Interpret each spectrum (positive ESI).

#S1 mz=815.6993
86.099 59
103.055 62 C8H7+
115.867 59
135.007 62
180.078 63 C6H15NO3P+
184.074 999
185.076 128
186.092 82 C12H12NO+
207.995 110
229.138 89
233.160 98
265.268 48
270.176 53
311.095 72
383.104 57
386.067 49
506.389 55
530.086 59
533.157 59
538.370 66
550.280 63
642.328 63
645.021 65
652.103 67
680.305 58
689.942 49
693.073 53
704.829 60
714.344 51
720.227 51
736.644 65
771.103 53
799.028 49
811.585 95
812.619 58
813.682 91
What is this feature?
[M+H]+ of SM 42:1;O2, C47H95N2O6P (rule-based lipid annotation). Sum composition; the individual chains are not resolved. Retention 423 s.

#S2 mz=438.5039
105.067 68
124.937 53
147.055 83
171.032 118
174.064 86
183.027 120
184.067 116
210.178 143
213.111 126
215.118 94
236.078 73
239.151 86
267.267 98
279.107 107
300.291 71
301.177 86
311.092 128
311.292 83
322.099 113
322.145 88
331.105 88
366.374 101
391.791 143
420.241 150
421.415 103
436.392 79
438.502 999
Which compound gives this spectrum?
Unknown. Retention 548 s.

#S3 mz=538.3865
97.100 46 C7H13+
113.083 46
113.125 44
114.128 41 C7H16N+
123.115 57 C9H15+
151.147 40
152.078 39
154.166 49
155.008 58
173.022 40
179.178 52 C13H23+
209.188 49 C14H25O+
216.062 42 C5H15NO6P+
223.234 44
254.280 39
258.248 37
263.969 45
266.286 75
282.277 37
283.275 49
284.292 42 C18H38NO+
303.111 46
303.160 42
362.988 43
366.369 166 C24H48NO+
367.372 54
371.099 38
397.290 42
397.369 999 C25H49O3+
397.448 46
398.370 298
399.374 81
409.306 48 C21H46O5P+
421.243 47
523.394 38
536.577 354
What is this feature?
lysophosphatidylethanolamine; LPE 22:0; C27H56NO7P; [M+H]+. Branching and the place of the chain on the backbone are not determined. Retention 532 s.

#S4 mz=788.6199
62.915 66
98.980 80
152.012 65
158.964 69
162.054 73 C9H8NO2+
184.073 999
185.078 145
186.071 76
208.890 66
233.024 63
240.963 69
284.812 85
284.910 151
284.973 77
307.931 81
308.067 76
312.033 74
314.909 62
323.968 63
370.986 66
389.952 72
417.155 88
438.988 81
468.058 65
479.899 69
488.041 73
538.852 74
542.990 66
605.547 67 C39H73O4+
648.502 78
659.523 80
673.595 77
723.167 63
771.442 74
786.055 73
786.613 115
Which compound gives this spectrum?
PC 36:1, C44H86NO8P, [M+H]+; phosphatidylcholine by its class-specific fragments. Sum composition; the individual chains are not resolved. Retention 704 s.

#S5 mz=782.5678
86.093 135
99.079 177
125.089 135
184.072 999
184.885 124
185.094 137
187.944 122
245.112 122
247.157 122
257.147 115
287.249 140
339.290 109 C21H39O3+
339.978 113
358.059 137
405.219 106
412.090 104
418.015 111
439.945 113
490.401 115 C27H57NO4P+
513.469 126 C35H61O2+
538.468 122
539.529 122
559.519 171
592.530 115
597.481 164
599.558 122
600.513 157
601.511 140
642.576 126 C40H77NNaO3+
655.510 126
661.620 106
683.583 115
723.500 175
724.492 160 C38H72NNaO8P+
779.334 140
782.570 182 precursor
Best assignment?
Ion formula C42H82NNaO8P+; adduct and structure open. Class: Glycerophospholipids. This ion alone may not settle the call. Confidence 0.94. Retention 636 s.

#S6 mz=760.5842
86.097 57 C5H12N+
101.067 53
117.094 74
118.088 66
164.013 52
168.037 78
174.155 55
176.152 44
184.074 999
184.123 55
185.076 105
186.074 64 C8H12NO4+
218.918 48
224.081 44
226.950 64
233.033 55
277.184 55
313.269 48
320.086 64 C12H19NO7P+
320.858 66
353.884 50
422.280 64
433.824 51
451.379 60 C28H51O4+
475.370 46
504.340 47 C26H51NO6P+
536.518 47
536.610 63 C37H78N+
577.519 47 C37H69O4+
621.481 50 C34H70O7P+
624.503 52
659.619 52
719.459 57
744.558 60
757.655 57
760.585 108 precursor
Identity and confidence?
Lipid: PC 34:1 (C42H82NO8P, [M+H]+). Only the total of carbons and double bonds is known. Retention 639 s.

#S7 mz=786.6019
83.042 135
99.043 125 C5H7O2+
135.002 122
149.014 135
184.074 999
185.077 114
265.256 114
267.280 112
294.180 101 C13H29NO4P+
295.986 120
335.222 89 C20H31O4+
341.302 106 C21H41O3+
346.855 97
370.207 91
379.184 85 C17H32O7P+
412.045 85
438.195 85
458.894 137
487.925 103
488.224 93
504.928 118
536.859 95
570.029 91
574.185 103
577.104 85
589.051 114
596.873 99
605.553 116 C39H73O4+
609.537 97 C38H74O3P+
616.314 103
617.143 85
629.012 95
654.171 135
703.078 87
719.934 99
751.070 91
What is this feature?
phosphatidylcholine; PC 36:2; C44H84NO8P; [M+H]+. Sum composition; the individual chains are not resolved. Retention 376 s.

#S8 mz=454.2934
79.052 59
85.082 44
85.100 47 C6H13+
86.095 38
87.081 57 C5H11O+
95.086 42 C7H11+
98.103 38
98.984 77 H4O4P+
109.099 48
123.117 71 C9H15+
124.017 74
137.128 77
139.154 43
145.121 46 C8H17O2+
155.012 85
158.081 44 C7H12NO3+
173.019 42 C3H10O6P+
216.056 47
217.964 42
221.222 41
239.235 120 C16H31O+
240.243 38
247.254 49
257.251 66
280.261 37
282.279 313 C18H36NO+
283.281 106
308.908 43
313.274 999 C19H37O3+
313.335 106
314.276 420
315.278 94
321.182 40 C15H30O5P+
324.225 43
331.214 44
355.243 44
What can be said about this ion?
LPE 16:0, C21H44NO7P, [M+H]+; lysophosphatidylethanolamine by its class-specific fragments. Retention 401 s.

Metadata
Source given for the study: Homo sapiens
Instrument: maXis
Preparation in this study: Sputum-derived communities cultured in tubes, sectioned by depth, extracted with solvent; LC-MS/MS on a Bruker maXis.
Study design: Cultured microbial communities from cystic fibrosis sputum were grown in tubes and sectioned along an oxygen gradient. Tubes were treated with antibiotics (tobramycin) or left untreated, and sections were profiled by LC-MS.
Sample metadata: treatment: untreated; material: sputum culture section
Title: 3D WinCF Tubes
